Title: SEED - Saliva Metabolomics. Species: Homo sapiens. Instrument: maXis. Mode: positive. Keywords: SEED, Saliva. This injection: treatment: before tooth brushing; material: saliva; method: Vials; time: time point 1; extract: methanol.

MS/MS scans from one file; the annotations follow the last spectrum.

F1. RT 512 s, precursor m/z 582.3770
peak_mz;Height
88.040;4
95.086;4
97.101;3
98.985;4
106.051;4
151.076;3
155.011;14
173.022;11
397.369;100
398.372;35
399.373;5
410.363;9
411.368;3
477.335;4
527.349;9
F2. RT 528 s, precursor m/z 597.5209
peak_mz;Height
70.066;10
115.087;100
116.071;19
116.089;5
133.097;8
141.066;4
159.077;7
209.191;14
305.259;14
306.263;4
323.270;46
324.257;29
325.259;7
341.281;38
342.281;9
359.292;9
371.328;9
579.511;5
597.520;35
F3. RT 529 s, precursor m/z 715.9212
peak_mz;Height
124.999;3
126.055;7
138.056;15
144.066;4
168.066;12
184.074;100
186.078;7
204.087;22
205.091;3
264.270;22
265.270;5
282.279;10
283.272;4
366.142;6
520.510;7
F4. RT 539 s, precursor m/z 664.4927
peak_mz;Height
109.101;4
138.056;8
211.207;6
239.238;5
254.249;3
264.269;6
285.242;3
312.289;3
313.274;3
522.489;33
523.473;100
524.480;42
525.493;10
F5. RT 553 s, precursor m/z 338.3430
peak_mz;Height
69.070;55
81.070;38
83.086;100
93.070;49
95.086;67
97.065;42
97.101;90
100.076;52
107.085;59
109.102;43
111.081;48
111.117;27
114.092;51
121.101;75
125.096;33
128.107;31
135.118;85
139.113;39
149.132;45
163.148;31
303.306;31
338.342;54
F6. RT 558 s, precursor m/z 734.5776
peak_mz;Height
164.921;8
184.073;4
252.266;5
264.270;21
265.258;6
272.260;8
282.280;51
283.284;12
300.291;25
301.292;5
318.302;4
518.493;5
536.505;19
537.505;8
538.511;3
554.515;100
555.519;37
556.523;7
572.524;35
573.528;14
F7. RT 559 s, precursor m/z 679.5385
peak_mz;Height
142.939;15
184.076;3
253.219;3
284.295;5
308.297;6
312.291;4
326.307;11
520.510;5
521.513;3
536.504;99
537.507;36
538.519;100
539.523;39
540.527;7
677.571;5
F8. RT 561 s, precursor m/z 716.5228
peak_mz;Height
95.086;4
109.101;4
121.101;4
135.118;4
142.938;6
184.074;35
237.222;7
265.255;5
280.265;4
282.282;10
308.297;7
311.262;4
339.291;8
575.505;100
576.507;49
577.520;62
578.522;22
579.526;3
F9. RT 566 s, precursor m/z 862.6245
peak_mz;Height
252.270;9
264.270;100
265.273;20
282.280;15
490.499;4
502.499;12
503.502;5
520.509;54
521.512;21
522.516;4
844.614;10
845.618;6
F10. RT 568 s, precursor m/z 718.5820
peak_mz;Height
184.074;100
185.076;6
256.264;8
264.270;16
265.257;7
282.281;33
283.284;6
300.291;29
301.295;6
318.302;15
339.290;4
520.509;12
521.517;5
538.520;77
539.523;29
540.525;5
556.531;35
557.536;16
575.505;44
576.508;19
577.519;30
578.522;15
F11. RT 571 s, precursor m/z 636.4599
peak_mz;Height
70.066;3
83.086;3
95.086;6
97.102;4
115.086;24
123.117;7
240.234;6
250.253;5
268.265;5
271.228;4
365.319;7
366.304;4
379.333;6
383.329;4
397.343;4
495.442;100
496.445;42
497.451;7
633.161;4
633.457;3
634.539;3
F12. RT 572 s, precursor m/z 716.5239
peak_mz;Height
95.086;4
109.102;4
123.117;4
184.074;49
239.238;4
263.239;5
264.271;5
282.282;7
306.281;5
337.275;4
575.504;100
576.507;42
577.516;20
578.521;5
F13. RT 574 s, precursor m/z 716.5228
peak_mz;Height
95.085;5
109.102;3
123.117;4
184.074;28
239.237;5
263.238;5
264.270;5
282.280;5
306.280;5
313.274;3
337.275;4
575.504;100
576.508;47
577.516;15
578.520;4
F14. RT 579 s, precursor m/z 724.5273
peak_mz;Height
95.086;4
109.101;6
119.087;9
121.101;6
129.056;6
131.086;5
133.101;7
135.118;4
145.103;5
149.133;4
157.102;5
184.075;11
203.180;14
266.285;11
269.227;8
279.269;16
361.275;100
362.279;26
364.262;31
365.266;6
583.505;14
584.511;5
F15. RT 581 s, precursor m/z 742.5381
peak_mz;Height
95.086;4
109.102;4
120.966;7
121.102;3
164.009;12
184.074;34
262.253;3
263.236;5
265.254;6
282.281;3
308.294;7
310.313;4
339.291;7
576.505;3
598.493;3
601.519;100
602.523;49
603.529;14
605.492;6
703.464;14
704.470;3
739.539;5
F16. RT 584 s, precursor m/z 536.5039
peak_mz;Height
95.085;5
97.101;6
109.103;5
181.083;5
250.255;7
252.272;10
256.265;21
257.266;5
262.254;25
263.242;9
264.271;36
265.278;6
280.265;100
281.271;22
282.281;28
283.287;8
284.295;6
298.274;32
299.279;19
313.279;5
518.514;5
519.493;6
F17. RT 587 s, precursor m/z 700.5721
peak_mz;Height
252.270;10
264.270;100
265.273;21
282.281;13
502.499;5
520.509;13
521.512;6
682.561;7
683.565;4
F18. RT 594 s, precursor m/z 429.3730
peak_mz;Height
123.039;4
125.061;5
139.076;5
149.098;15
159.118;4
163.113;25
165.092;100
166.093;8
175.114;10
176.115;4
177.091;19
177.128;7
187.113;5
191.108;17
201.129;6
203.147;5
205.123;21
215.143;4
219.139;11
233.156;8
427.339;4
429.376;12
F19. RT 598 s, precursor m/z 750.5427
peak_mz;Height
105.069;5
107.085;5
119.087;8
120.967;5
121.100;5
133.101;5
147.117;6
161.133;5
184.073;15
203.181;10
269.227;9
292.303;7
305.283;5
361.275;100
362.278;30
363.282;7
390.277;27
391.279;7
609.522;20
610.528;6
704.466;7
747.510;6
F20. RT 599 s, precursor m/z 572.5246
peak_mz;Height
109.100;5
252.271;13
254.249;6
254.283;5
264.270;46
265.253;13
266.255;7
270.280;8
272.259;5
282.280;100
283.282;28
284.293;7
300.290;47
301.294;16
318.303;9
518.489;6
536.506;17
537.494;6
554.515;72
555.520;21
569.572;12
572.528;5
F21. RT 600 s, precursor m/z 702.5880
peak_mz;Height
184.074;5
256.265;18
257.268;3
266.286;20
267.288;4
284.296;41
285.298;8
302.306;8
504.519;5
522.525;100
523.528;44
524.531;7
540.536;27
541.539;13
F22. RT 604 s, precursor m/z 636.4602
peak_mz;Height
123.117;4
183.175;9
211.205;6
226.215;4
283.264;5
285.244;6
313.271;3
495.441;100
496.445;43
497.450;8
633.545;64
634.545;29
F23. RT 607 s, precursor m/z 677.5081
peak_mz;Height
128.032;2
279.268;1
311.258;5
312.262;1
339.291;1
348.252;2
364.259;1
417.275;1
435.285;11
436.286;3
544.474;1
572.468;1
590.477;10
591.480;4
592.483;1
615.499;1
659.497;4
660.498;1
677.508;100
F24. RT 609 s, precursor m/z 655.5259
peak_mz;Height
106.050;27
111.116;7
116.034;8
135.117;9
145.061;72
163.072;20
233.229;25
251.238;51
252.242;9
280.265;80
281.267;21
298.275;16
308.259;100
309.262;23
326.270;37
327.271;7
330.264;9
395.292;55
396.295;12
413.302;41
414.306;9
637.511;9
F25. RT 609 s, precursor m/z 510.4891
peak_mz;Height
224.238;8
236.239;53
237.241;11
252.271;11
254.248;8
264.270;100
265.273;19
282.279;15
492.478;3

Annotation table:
F1 (582.3770): Ion formula C28H57NO9P+; adduct and structure open. Likely class: Glycerophospholipids.
Peaks:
- 410.363 C25H48NO3+
- 397.369 C25H49O3+
- 173.022 C3H10O6P+
- 155.011 C3H8O5P+
- 95.086 C7H11+
F2 (597.5209): C35H69N2O5+; most likely C35H68N2O5 as [M+H]+. No structure assigned.
Peaks:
- 597.520 C35H69N2O5+ precursor
- 579.511 C35H67N2O4+ (H2O lost)
- 371.328 C21H43N2O3+
- 359.292 C19H39N2O4+
- 341.281 C19H37N2O3+
- 323.270 C19H35N2O2+
- 305.259 C19H33N2O+
- 209.191 C14H25O+
- 159.077 C6H11N2O3+
- 141.066 C6H9N2O2+
- 133.097 C5H13N2O2+
- 116.071 C5H10NO2+
- 115.087 C5H11N2O+
- 70.066 C4H8N+
Chance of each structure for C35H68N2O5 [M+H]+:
- CCCCCCCCCCCCCCCC(=O)OC(CCCCCCCCCCC)CC(=O)NC(CCCN)C(=O)O (in silico), p=0.19
- CCCCCCCCCCCCCCCC(=O)OC(CCCCCC)CCCCCCC(=O)NC(CCCN)C(=O)O, p=0.04
- CCCCCCCCCCCCCCCC(=O)NCCCC(NC(=O)CC(O)CCCCCCCCCCC)C(=O)O (in silico), p=0.03
- other, p=0.74
F3 (715.9212): Not annotated.
F4 (664.4927): Fragments are those of a phosphatidylethanolamine. Mass fits PE 30:0, C35H70NO8P, as [M+H]+. Only the total of carbons and double bonds is known.
Peaks:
- 525.493 C33H65O4+
- 523.473 C33H63O4+
- 522.489 C33H64NO3+
- 264.269 C18H34N+
- 239.238 C16H31O+
- 211.207 C14H27O+
- 138.056 C7H8NO2+
- 109.101 C8H13+
F5 (338.3430): [M+H]+ of FA 22:1 amide, C22H43NO; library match, given at the level the spectrum supports. The chain is known only by its carbons and double bonds.
Peaks:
- 338.342 C22H44NO+ precursor
- 303.306 C22H39+ (H2O + NH3 lost)
- 163.148 C12H19+
- 149.132 C11H17+
- 139.113 C9H15O+
- 135.118 C10H15+
- 128.107 C7H14NO+
- 125.096 C8H13O+
- 121.101 C9H13+
- 114.092 C6H12NO+
- 111.117 C8H15+
- 111.081 C7H11O+
- 109.102 C8H13+
- 107.085 C8H11+
- 100.076 C5H10NO+
- 97.101 C7H13+
- 97.065 C6H9O+
- 95.086 C7H11+
- 93.070 C7H9+
- 83.086 C6H11+
- 81.070 C6H9+
- 69.070 C5H9+
F6 (734.5776): C40H80NO10+; most likely C40H79NO10 as [M+H]+. No structure assigned.
Peaks:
- 572.524 C34H70NO5+
- 554.515 C34H68NO4+
- 537.505 C38H65O+
- 536.505 C34H66NO3+
- 300.291 C18H38NO2+
- 282.280 C18H36NO+
- 272.260 C16H34NO2+
- 264.270 C18H34N+
F7 (679.5385): [M+H]+ of PE-Cer 34:0;O3, C36H75N2O7P. Confidence 0.96.
Peaks:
- 538.519 C34H68NO3+
- 536.504 C34H66NO3+
- 520.510 C34H66NO2+
- 326.307 C20H40NO2+
- 308.297 C20H38NO+
- 284.295 C18H38NO+
F8 (716.5228): Ion formula C39H75NO8P+; adduct and structure open.
Peaks:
- 577.520 C37H69O4+
- 575.505 C37H67O4+
- 339.291 C21H39O3+
- 308.297 C20H38NO+
- 282.282 C18H36NO+
- 280.265 C18H34NO+
- 265.255 C18H33O+
- 237.222 C16H29O+
- 184.074 C5H15NO4P+
- 135.118 C10H15+
- 95.086 C7H11+
F9 (862.6245): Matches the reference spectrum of Hex2Cer 18:1;O2/16:0: C46H87NO13, ion [M+H]+.
Peaks:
- 844.614 C46H86NO12+ (H2O lost)
- 520.509 C34H66NO2+
- 502.499 C34H64NO+
- 490.499 C33H64NO+
- 282.280 C18H36NO+
- 264.270 C18H34N+
- 252.270 C17H34N+
F10 (718.5820): Formula C40H79NO9 ([M+H]+), rings plus double bonds: 2. No structure assigned.
Peaks:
- 577.519 C37H69O4+
- 575.505 C37H67O4+
- 556.531 C34H70NO4+
- 538.520 C34H68NO3+
- 520.509 C34H66NO2+
- 339.290 C21H39O3+
- 318.302 C18H40NO3+
- 300.291 C18H38NO2+
- 282.281 C18H36NO+
- 264.270 C18H34N+
- 256.264 C16H34NO+
F11 (636.4599): PE 28:0, C33H66NO8P, [M+H]+; phosphatidylethanolamine by its class-specific fragments.
Peaks:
- 495.442 C31H59O4+
- 379.333 C21H48O3P+
- 365.319 C20H46O3P+
- 271.228 C16H31O3+
- 268.265 C17H34NO+
- 250.253 C17H32N+
- 240.234 C15H30NO+
- 123.117 C9H15+
- 97.102 C7H13+
- 95.086 C7H11+
F12 (716.5239): Ion formula C39H75NO8P+; adduct and structure open.
Peaks:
- 575.504 C37H67O4+
- 306.281 C20H36NO+
- 282.282 C18H36NO+
- 264.271 C18H34N+
- 263.239 C18H31O+
- 239.238 C16H31O+
- 184.074 C5H15NO4P+
F13 (716.5228): Ion formula C39H75NO8P+; adduct and structure open.
Peaks:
- 575.504 C37H67O4+
- 337.275 C21H37O3+
- 306.280 C20H36NO+
- 282.280 C18H36NO+
- 264.270 C18H34N+
- 263.238 C18H31O+
- 239.237 C16H31O+
- 184.074 C5H15NO4P+
- 95.085 C7H11+
F14 (724.5273): Ion formula C41H75NO7P+; adduct and structure open. Confidence 1.00.
Peaks:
- 361.275 C23H37O3+
- 279.269 C19H35O+
- 269.227 C20H29+
- 266.285 C18H36N+
- 203.180 C15H23+
- 157.102 C12H13+
- 135.118 C10H15+
- 133.101 C10H13+
- 131.086 C10H11+
- 129.056 C6H9O3+
- 121.101 C9H13+
- 119.087 C9H11+
- 109.101 C8H13+
- 95.086 C7H11+
F15 (742.5381): Ion formula C41H77NO8P+; adduct and structure open. Confidence 0.99.
Peaks:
- 605.492 C34H70O6P+
- 601.519 C39H69O4+
- 339.291 C21H39O3+
- 310.313 C20H40NO+
- 308.294 C20H38NO+
- 265.254 C18H33O+
- 263.236 C18H31O+
- 184.074 C5H15NO4P+
F16 (536.5039): Level 3: Cer 34:2;O2 | C34H65NO3 | [M+H]+.
Peaks:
- 298.274 C18H36NO2+
- 284.295 C18H38NO+
- 282.281 C18H36NO+
- 280.265 C18H34NO+
- 264.271 C18H34N+
- 262.254 C18H32N+
- 256.265 C16H34NO+
- 250.255 C17H32N+
- 109.103 C8H13+
- 97.101 C7H13+
- 95.085 C7H11+
F17 (700.5721): Head-group and chain ions give hexosylceramide: HexCer 18:1;O2/16:0, C40H77NO8, [M+H]+.
Peaks:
- 682.561 C40H76NO7+ (H2O lost)
- 520.509 C34H66NO2+
- 502.499 C34H64NO+
- 282.281 C18H36NO+
- 264.270 C18H34N+
- 252.270 C17H34N+
F18 (429.3730): Ion formula C29H49O2+; adduct and structure open. Likely class: Prenol lipids.
Peaks:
- 429.376 C29H49O2+ precursor
- 233.156 C15H21O2+
- 219.139 C14H19O2+
- 215.143 C15H19O+
- 205.123 C13H17O2+
- 201.129 C14H17O+
- 191.108 C12H15O2+
- 187.113 C13H15O+
- 177.128 C12H17O+
- 177.091 C11H13O2+
- 175.114 C12H15O+
- 165.092 C10H13O2+
- 163.113 C11H15O+
- 159.118 C12H15+
- 149.098 C10H13O+
- 139.076 C8H11O2+
- 125.061 C7H9O2+
Chance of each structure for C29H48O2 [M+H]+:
- Cc1c(C)c2c(c(C)c1O)CCC(C)(C=CCC(C)CCCC(C)CCCC(C)C)O2, p=0.26
- other, p=0.74
F19 (750.5427): Ion formula C43H77NO7P+; adduct and structure open. Confidence 1.00.
Peaks:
- 390.277 C20H41NO4P+
- 361.275 C23H37O3+
- 305.283 C21H37O+
- 292.303 C20H38N+
- 269.227 C20H29+
- 203.181 C15H23+
- 184.073 C5H15NO4P+
- 161.133 C12H17+
- 147.117 C11H15+
- 133.101 C10H13+
- 121.100 C9H13+
- 119.087 C9H11+
- 107.085 C8H11+
- 105.069 C8H9+
F20 (572.5246): C34H70NO5+; most likely C34H69NO5 as [M+H]+. No structure assigned.
Peaks:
- 572.528 C34H70NO5+ precursor
- 554.515 C34H68NO4+ (H2O lost)
- 536.506 C34H66NO3+ (2 H2O lost)
- 318.303 C18H40NO3+
- 300.290 C18H38NO2+
- 282.280 C18H36NO+
- 272.259 C16H34NO2+
- 270.280 C17H36NO+
- 265.253 C18H33O+
- 264.270 C18H34N+
- 254.249 C16H32NO+
- 252.271 C17H34N+
F21 (702.5880): Level 3: C40H79NO8 | [M+H]+ | HexCer 34:0;O2 or isomer.
Peaks:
- 540.536 C34H70NO3+
- 522.525 C34H68NO2+
- 284.296 C18H38NO+
- 266.286 C18H36N+
- 256.265 C16H34NO+
F22 (636.4602): [M+H]+ of PE 28:0, C33H66NO8P (rule-based lipid annotation).
Peaks:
- 495.441 C31H59O4+
- 285.244 C17H33O3+
- 283.264 C18H35O2+
- 211.205 C14H27O+
- 183.175 C12H23O+
F23 (677.5081): C37H70N2NaO7+; most likely C37H70N2O7 as [M+Na]+. No structure assigned.
Peaks:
- 677.508 C37H70N2NaO7+ precursor
- 659.497 C37H68N2NaO6+ (H2O lost)
- 435.285 C22H40N2NaO5+
- 417.275 C22H38N2NaO4+
- 128.032 C3H7NNaO3+
Chance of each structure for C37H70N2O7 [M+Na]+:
- CC(C)CCCCCCCCCCCC(=O)OC(CCCCCCCCCCCC(C)C)CC(=O)NCC(=O)NC(CO)C(=O)O, p=0.48
- NAGlySer 15:0/17:0, CCCCCCCCCCCCCCC(=O)OC(CCCCCCCC)CCCCCCCC(=O)NCC(=O)NC(CO)C(=O)O, p=0.07
- CCCC(C)CCCCCCCCCC(CC(=O)NCC(=O)NC(CO)C(=O)O)OC(=O)CCCCCCCCCCCC(C)C, p=0.05
- other, p=0.40
F24 (655.5259): C37H71N2O7+; most likely C37H70N2O7 as [M+H]+. No structure assigned. Likely class: Carboxylic acids and derivatives.
Peaks:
- 413.302 C22H41N2O5+
- 395.292 C22H39N2O4+
- 330.264 C18H36NO4+
- 326.270 C19H36NO3+
- 308.259 C19H34NO2+
- 298.275 C18H36NO2+
- 280.265 C18H34NO+
- 251.238 C17H31O+
- 233.229 C17H29+
- 163.072 C5H11N2O4+
- 145.061 C5H9N2O3+
- 135.117 C10H15+
- 116.034 C4H6NO3+
- 111.116 C8H15+
- 106.050 C3H8NO3+
Chance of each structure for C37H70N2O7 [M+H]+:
- CC(C)CCCCCCCCCCCC(=O)OC(CCCCCCCCCCCC(C)C)CC(=O)NCC(=O)NC(CO)C(=O)O, p=0.49
- NAGlySer 15:0/17:0, CCCCCCCCCCCCCCC(=O)OC(CCCCCCCC)CCCCCCCC(=O)NCC(=O)NC(CO)C(=O)O, p=0.05
- other, p=0.46
F25 (510.4891): Level 3: Cer 32:1;O2 | C32H63NO3 | [M+H]+.
Peaks:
- 282.279 C18H36NO+
- 264.270 C18H34N+
- 254.248 C16H32NO+
- 252.271 C17H34N+
- 236.239 C16H30N+
- 224.238 C15H30N+
